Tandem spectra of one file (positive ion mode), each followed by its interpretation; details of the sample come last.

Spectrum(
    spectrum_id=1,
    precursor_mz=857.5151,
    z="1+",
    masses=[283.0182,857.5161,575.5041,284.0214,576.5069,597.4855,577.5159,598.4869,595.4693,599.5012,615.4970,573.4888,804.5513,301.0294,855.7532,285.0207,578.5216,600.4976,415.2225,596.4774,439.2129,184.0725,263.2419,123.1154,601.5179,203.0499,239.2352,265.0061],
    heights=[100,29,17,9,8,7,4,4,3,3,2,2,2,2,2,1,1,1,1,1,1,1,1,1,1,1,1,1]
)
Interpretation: Likely formula C43H79O13P ([M+Na]+, ion C43H79NaO13P+). Likely class: Glycerophospholipids. Elutes at 9.8 min.

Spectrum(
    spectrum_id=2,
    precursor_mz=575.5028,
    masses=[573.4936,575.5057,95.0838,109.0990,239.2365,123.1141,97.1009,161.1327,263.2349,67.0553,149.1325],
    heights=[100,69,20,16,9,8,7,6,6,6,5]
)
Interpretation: Not annotated. Elutes at 10.0 min.

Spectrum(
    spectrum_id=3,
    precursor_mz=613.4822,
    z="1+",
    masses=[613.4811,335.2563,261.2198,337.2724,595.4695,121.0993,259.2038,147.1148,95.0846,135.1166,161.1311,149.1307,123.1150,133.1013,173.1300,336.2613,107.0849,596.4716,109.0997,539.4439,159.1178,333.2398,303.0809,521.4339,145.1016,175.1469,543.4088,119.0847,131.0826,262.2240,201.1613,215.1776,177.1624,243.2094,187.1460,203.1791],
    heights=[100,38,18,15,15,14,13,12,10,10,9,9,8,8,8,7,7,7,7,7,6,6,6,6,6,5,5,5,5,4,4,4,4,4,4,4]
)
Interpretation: The ion is C39H65O5+. Elutes at 10.1 min.
Peaks:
- 95.0846 = C7H11+
- 107.0849 = C8H11+
- 109.0997 = C8H13+
- 119.0847 = C9H11+
- 121.0993 = C9H13+
- 123.1150 = C9H15+
- 133.1013 = C10H13+
- 135.1166 = C10H15+
- 147.1148 = C11H15+
- 149.1307 = C11H17+
- 161.1311 = C12H17+
- 173.1300 = C13H17+
- 175.1469 = C13H19+
- 177.1624 = C13H21+
- 187.1460 = C14H19+
- 201.1613 = C15H21+
- 203.1791 = C15H23+
- 215.1776 = C16H23+
- 243.2094 = C18H27+
- 259.2038 = C18H27O+
- 261.2198 = C18H29O+
- 333.2398 = C21H33O3+
- 335.2563 = C21H35O3+
- 337.2724 = C21H37O3+
- 521.4339 = C36H57O2+
- 539.4439 = C36H59O3+
- 595.4695 = C39H63O4+
- 613.4811 = precursor

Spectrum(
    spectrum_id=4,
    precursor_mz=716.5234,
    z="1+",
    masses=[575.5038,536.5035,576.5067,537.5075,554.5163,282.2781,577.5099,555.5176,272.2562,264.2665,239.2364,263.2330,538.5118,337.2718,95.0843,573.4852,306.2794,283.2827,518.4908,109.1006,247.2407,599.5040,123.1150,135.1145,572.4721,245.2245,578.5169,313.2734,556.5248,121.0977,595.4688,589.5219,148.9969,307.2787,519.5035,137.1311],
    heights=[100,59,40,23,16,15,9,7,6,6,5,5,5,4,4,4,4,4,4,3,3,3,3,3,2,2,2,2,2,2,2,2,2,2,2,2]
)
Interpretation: Level 3: PE 34:2 | C39H74NO8P | [M+H]+. Elutes at 10.1 min.
Peaks:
- 95.0843 = C7H11+
- 239.2364 = C16H31O+
- 263.2330 = C18H31O+
- 264.2665 = C18H34N+
- 272.2562 = C16H34NO2+
- 282.2781 = C18H36NO+
- 337.2718 = C21H37O3+
- 573.4852 = C37H65O4+

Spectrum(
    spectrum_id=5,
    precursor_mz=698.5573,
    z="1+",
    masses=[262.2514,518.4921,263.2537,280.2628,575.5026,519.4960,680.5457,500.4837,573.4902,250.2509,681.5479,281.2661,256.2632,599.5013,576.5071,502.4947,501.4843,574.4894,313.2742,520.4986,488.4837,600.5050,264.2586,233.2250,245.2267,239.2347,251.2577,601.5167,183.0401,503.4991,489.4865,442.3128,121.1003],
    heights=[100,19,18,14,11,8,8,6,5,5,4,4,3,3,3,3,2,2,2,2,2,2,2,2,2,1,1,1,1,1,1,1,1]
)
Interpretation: Likely formula C40H75NO8 ([M+H]+, ion C40H76NO8+). Elutes at 10.1 min.
Peaks:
- 250.2509 = C17H32N+
- 262.2514 = C18H32N+
- 280.2628 = C18H34NO+
- 518.4921 = C34H64NO2+
- 575.5026 = C37H67O4+
- 680.5457 = C40H74NO7+

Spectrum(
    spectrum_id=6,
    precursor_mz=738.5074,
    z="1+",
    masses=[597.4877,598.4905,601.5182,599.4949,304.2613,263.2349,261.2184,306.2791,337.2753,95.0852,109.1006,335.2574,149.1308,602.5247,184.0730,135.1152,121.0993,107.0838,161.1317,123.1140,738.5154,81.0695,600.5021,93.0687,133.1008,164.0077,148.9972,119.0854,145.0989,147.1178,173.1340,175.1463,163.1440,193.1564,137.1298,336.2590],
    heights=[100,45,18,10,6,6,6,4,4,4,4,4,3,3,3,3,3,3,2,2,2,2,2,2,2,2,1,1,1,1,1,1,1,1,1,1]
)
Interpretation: [M+H]+ of PE 36:5, C41H72NO8P (rule-based lipid annotation). Elutes at 10.2 min.
Peaks:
- 261.2184 = C18H29O+
- 263.2349 = C18H31O+
- 304.2613 = C20H34NO+
- 306.2791 = C20H36NO+
- 597.4877 = C39H65O4+
- 601.5182 = C39H69O4+

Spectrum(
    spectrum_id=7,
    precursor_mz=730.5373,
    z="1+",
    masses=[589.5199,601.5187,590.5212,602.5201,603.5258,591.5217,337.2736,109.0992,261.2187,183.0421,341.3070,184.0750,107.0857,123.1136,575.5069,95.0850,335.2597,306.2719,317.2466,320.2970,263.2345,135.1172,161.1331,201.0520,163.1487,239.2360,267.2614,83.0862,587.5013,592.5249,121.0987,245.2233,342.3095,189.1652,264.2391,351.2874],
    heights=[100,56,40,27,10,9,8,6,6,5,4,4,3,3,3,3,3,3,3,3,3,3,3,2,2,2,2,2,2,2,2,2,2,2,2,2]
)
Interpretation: Lipid: PE 35:2 (C40H76NO8P, [M+H]+). Elutes at 10.3 min.
Peaks:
- 109.0992 = C8H13+
- 183.0421 = C12H7O2+
- 261.2187 = C18H29O+
- 601.5187 = C39H69O4+

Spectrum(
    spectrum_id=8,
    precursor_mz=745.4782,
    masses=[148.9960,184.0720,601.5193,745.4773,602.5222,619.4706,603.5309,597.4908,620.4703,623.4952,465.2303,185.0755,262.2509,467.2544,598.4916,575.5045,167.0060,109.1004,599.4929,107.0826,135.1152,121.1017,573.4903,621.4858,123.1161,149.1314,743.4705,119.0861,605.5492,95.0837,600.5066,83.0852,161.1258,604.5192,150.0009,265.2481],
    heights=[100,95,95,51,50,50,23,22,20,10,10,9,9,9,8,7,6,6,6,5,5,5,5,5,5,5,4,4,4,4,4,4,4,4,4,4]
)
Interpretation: No confident match or formula. Elutes at 10.4 min.

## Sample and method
Species named by the depositors: Homo sapiens
Instrument: maXis II
Study design: A demonstration dataset of food samples (meats, citrus, legumes, lettuces) plus NIST reference samples, analysed by LC-MS for foodomics. The runs cover different foods and no treatment design.
Run details: food description: Navel orange; material: navel orange
Data set: Foodomics - Workshop Dataset
